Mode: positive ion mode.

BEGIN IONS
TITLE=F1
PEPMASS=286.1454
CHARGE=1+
115.056 213
115.964 55
135.045 361 C8H7O2+ (C9H13NO lost)
143.051 282 C10H7O+ (C7H13NO2 lost)
151.100 69
171.045 190 C11H7O2+ (C6H13NO lost)
173.060 136 C11H9O2+ (C6H11NO lost)
201.057 999 C12H9O3+ (C5H11N lost)
202.063 116
210.884 49
228.896 55
233.903 60
238.884 46
286.146 126 C17H20NO3+ precursor
END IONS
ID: Ion formula C17H20NO3+; adduct and structure open. (p = 1.00). Observed at 10.7 min.

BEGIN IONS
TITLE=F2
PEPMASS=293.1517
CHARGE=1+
119.051 185 C8H7O+ (C7H14N2O3 lost)
120.083 209
147.045 999 C9H7O2+ (C6H14N2O2 lost)
148.049 53
166.085 45
END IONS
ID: C15H21N2O4+; most likely C15H20N2O4 as [M+H]+. No structure assigned. Likely class: Cinnamic acids and derivatives. (p = 0.97). Observed at 1.7 min.
Possible structures for C15H20N2O4 [M+H]+ (probability): NC(CCCCNC(=O)C=Cc1ccc(O)cc1)C(=O)O (in silico) (0.14); not listed (0.86)

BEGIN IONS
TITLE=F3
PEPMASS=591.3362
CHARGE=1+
161.093 174 C6H13N2O3+
171.077 303 C7H11N2O3+
171.114 157 C8H15N2O2+
173.094 307 C7H13N2O3+
189.088 556
233.152 414 C11H17N6+
270.146 999 C12H20N3O4+
271.150 136
272.161 141 C12H22N3O4+
286.177 238 C13H24N3O4+
288.158 645 C12H22N3O5+
359.194 321
442.232 145 C19H32N5O7+ (C6H15NO3 lost)
573.328 157 C25H45N6O9+ (H2O lost)
END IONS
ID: C25H47N6O10+; most likely C25H46N6O10 as [M+H]+. No structure assigned. Likely class: Carboxylic acids and derivatives. (p = 0.98). Observed at 3.4 min.

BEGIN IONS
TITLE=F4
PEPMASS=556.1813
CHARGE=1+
130.050 439 C5H8NO3+
144.013 197 C5H6NO2S+
162.059 292 C6H12NO2S+
208.061 999 C10H10NO4+
226.070 218
230.049 555 C9H12NO4S+
238.071 786 C11H12NO5+
248.059 574 C9H14NO5S+
256.080 318
265.088 493
274.094 280 C11H16NO7+
331.094 224
472.140 750 C19H26N3O9S+ (CH8O4 lost)
520.160 223 C20H30N3O11S+ (2 H2O lost)
END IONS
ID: C20H34N3O13S+; most likely C20H33N3O13S as [M+H]+. No structure assigned. Likely class: Carboxylic acids and derivatives. (p = 0.94). Observed at 0.5 min.

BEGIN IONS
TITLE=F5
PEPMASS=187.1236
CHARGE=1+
128.063 83
130.065 124
131.072 48
143.073 763 C10H9N+•
144.080 144
154.065 157
155.073 283
157.087 62
158.097 999 C11H12N+ (CH3N lost)
159.103 103
168.079 155
169.091 53
170.096 290 C12H12N+ (NH3 lost)
171.100 74
END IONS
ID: Ion formula C12H15N2+; adduct and structure open. Another ion of the same compound would help confirm this. (p = 0.91). Observed at 3.0 min.

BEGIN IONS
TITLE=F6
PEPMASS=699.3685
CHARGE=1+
88.905 10
261.225 15 C15H30FO2+
262.234 16
347.101 8
358.177 15 C15H20N9O2+
520.243 10
537.309 71
538.314 20
641.277 10
699.368 999 C37H45F2N10O2+ precursor
END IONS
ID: C37H45F2N10O2+ fits the precursor and fragments; [M+H]+ of C37H44F2N10O2. Structure not assigned. Observed at 6.5 min.

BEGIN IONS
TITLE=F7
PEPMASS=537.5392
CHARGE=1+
281.297 140 C18H37N2+
282.282 999 C18H36NO+
283.285 200
299.308 224 C18H39N2O+
300.306 41
END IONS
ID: C34H69N2O2+; most likely C34H68N2O2 as [M+H]+. No structure assigned. Likely class: Fatty Acyls. (p = 0.97). Observed at 12.0 min.
Possible structures for C34H68N2O2 [M+H]+ (probability): N-[2-(hexadecanoylamino)ethyl]hexadecanamide, CCCCCCCCCCCCCCCC(=O)NCCNC(=O)CCCCCCCCCCCCCCC (0.56); not listed (0.44)

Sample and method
Source given for the study: food metagenome
Mass spectrometer: maXis
Material: food and beverage
Method: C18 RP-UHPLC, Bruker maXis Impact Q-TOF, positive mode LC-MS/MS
Extract: ethanol
Study: Global Foodomics dataset 3500
